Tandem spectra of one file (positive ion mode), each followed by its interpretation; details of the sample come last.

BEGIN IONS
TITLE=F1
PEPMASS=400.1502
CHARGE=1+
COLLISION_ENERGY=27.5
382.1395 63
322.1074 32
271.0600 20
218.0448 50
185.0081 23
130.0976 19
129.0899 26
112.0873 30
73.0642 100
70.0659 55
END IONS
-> Ion C20H22N3O6+, likely [M+H]+ of C20H21N3O6; structure open. (p = 0.97).
Peak assignments: 70.0659 C4H8N+; 73.0642 C4H9O+; 112.0873 C5H10N3+; 130.0976 C5H12N3O+; 185.0081 C7H5O6+; 218.0448 C11H8NO4+ (C9H14N2O2 lost); 271.0600 C15H11O5+ (C5H11N3O lost); 322.1074 C19H16NO4+ (CH6N2O2 lost); 382.1395 C20H20N3O5+ (H2O lost)

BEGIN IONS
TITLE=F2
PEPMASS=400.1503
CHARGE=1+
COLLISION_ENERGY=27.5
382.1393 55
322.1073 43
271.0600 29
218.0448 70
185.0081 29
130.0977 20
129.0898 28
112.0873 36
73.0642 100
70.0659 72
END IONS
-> Ion C20H22N3O6+, likely [M+H]+ of C20H21N3O6; structure open. (p = 0.97).
Peak assignments: 70.0659 C4H8N+; 73.0642 C4H9O+; 112.0873 C5H10N3+; 130.0977 C5H12N3O+; 185.0081 C7H5O6+; 218.0448 C11H8NO4+ (C9H14N2O2 lost); 271.0600 C15H11O5+ (C5H11N3O lost); 322.1073 C19H16NO4+ (CH6N2O2 lost); 382.1393 C20H20N3O5+ (H2O lost)

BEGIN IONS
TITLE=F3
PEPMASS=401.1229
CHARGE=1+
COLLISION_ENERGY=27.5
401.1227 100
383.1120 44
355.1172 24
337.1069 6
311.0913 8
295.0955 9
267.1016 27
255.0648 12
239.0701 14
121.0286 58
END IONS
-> Ion formula C21H21O8+; adduct and structure open. (p = 1.00).
Peak assignments: 121.0286 C7H5O2+; 239.0701 C15H11O3+ (C6H10O5 lost); 255.0648 C15H11O4+ (C6H10O4 lost); 267.1016 C17H15O3+ (C4H6O5 lost); 311.0913 C18H15O5+ (C3H6O3 lost); 337.1069 C20H17O5+ (CH2O2 + H2O lost); 355.1172 C20H19O6+ (CH2O2 lost); 383.1120 C21H19O7+ (H2O lost); 401.1227 precursor

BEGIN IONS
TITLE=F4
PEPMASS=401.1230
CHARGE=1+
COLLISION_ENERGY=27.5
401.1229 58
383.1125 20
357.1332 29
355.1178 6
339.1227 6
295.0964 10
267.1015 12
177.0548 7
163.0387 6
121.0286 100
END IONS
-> Ion formula C21H21O8+; adduct and structure open. (p = 1.00).
Peak assignments: 121.0286 C7H5O2+; 163.0387 C9H7O3+; 177.0548 C10H9O3+; 267.1015 C17H15O3+ (C4H6O5 lost); 295.0964 C18H15O4+ (C3H6O4 lost); 339.1227 C20H19O5+ (CH2O3 lost); 355.1178 C20H19O6+ (CH2O2 lost); 357.1332 C20H21O6+ (CO2 lost); 383.1125 C21H19O7+ (H2O lost); 401.1229 precursor

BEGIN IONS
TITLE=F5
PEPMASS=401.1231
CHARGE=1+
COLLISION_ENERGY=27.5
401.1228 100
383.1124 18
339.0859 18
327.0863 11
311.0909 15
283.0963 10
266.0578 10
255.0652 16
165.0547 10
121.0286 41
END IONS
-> Ion formula C21H21O8+; adduct and structure open. (p = 1.00).
Peak assignments: 121.0286 C7H5O2+; 165.0547 C9H9O3+; 255.0652 C15H11O4+ (C6H10O4 lost); 266.0578 C16H10O4+•; 283.0963 C17H15O4+ (C4H6O4 lost); 311.0909 C18H15O5+ (C3H6O3 lost); 327.0863 C18H15O6+ (C3H6O2 lost); 339.0859 C19H15O6+ (C2H6O2 lost); 383.1124 C21H19O7+ (H2O lost); 401.1228 precursor

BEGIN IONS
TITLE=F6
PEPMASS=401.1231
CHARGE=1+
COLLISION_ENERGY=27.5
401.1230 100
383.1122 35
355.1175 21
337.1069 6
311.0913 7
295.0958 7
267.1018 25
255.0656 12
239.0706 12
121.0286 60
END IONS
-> Ion formula C21H21O8+; adduct and structure open. (p = 1.00).
Peak assignments: 121.0286 C7H5O2+; 239.0706 C15H11O3+ (C6H10O5 lost); 255.0656 C15H11O4+ (C6H10O4 lost); 267.1018 C17H15O3+ (C4H6O5 lost); 311.0913 C18H15O5+ (C3H6O3 lost); 337.1069 C20H17O5+ (CH2O2 + H2O lost); 355.1175 C20H19O6+ (CH2O2 lost); 383.1122 C21H19O7+ (H2O lost); 401.1230 precursor

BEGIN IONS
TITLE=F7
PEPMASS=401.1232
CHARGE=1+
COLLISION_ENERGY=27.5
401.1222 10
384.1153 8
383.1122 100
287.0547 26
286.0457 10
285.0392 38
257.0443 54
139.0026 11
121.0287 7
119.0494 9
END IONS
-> Ion C21H21O8+, likely [M+H]+ of C21H20O8; structure open. (p = 0.88).
Peak assignments: 119.0494 C8H7O+; 121.0287 C7H5O2+; 257.0443 C14H9O5+ (C7H12O3 lost); 285.0392 C15H9O6+ (C6H12O2 lost); 287.0547 C15H11O6+ (C6H10O2 lost); 383.1122 C21H19O7+ (H2O lost); 401.1222 precursor

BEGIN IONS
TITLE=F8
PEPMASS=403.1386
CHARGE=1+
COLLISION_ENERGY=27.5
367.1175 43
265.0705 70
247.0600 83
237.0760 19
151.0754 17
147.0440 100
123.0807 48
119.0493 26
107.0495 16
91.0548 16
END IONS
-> Ion C21H23O8+, likely [M+H]+ of C21H22O8; structure open. (p = 0.95).
Peak assignments: 91.0548 C7H7+; 107.0495 C7H7O+; 119.0493 C8H7O+; 123.0807 C8H11O+; 147.0440 C9H7O2+; 151.0754 C9H11O2+; 237.0760 C12H13O5+ (C9H10O3 lost); 247.0600 C13H11O5+ (C8H12O3 lost); 265.0705 C13H13O6+ (C8H10O2 lost); 367.1175 C21H19O6+ (2 H2O lost)

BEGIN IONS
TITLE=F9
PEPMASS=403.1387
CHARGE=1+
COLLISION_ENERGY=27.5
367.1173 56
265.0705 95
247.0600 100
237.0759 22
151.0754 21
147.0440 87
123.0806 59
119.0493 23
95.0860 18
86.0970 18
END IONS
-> Formula C21H22O8 ([M+H]+), rings plus double bonds: 11. No structure assigned.
Peak assignments: 95.0860 C7H11+; 119.0493 C8H7O+; 123.0806 C8H11O+; 147.0440 C9H7O2+; 151.0754 C9H11O2+; 237.0759 C12H13O5+ (C9H10O3 lost); 247.0600 C13H11O5+ (C8H12O3 lost); 265.0705 C13H13O6+ (C8H10O2 lost); 367.1173 C21H19O6+ (2 H2O lost)

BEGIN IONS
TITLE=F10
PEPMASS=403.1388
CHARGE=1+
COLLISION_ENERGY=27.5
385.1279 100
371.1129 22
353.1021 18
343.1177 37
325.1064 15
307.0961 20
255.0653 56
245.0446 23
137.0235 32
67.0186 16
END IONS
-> Ion C21H23O8+, likely [M+H]+ of C21H22O8; structure open. (p = 0.91).
Peak assignments: 67.0186 C4H3O+; 137.0235 C7H5O3+; 245.0446 C13H9O5+ (C8H14O3 lost); 255.0653 C15H11O4+ (C6H12O4 lost); 307.0961 C19H15O4+ (C2H8O4 lost); 325.1064 C19H17O5+ (C2H6O3 lost); 343.1177 C19H19O6+ (C2H4O2 lost); 353.1021 C20H17O6+ (CH6O2 lost); 371.1129 C20H19O7+ (CH4O lost); 385.1279 C21H21O7+ (H2O lost)

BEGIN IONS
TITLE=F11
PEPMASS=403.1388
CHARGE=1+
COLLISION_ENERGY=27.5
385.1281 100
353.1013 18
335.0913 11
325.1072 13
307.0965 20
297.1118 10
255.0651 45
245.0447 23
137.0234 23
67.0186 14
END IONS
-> Ion C21H23O8+, likely [M+H]+ of C21H22O8; structure open. (p = 0.91).
Peak assignments: 67.0186 C4H3O+; 137.0234 C7H5O3+; 245.0447 C13H9O5+ (C8H14O3 lost); 255.0651 C15H11O4+ (C6H12O4 lost); 297.1118 C18H17O4+ (C3H6O4 lost); 307.0965 C19H15O4+ (C2H8O4 lost); 325.1072 C19H17O5+ (C2H6O3 lost); 335.0913 C20H15O5+ (CH8O3 lost); 353.1013 C20H17O6+ (CH6O2 lost); 385.1281 C21H21O7+ (H2O lost)

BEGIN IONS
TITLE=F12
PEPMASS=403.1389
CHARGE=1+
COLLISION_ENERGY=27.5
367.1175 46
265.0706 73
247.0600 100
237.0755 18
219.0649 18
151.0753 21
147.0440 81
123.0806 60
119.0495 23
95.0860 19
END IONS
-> Ion C21H23O8+, likely [M+H]+ of C21H22O8; structure open. (p = 0.95).
Peak assignments: 95.0860 C7H11+; 119.0495 C8H7O+; 123.0806 C8H11O+; 147.0440 C9H7O2+; 151.0753 C9H11O2+; 219.0649 C12H11O4+ (C9H12O4 lost); 237.0755 C12H13O5+ (C9H10O3 lost); 247.0600 C13H11O5+ (C8H12O3 lost); 265.0706 C13H13O6+ (C8H10O2 lost); 367.1175 C21H19O6+ (2 H2O lost)

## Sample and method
Species named by the depositors: Scutellaria barbata
Mass spectrometer: Q Exactive
Data set: Reference metabolome of Scutellaria barbata, several tissues, redundant spectra removed
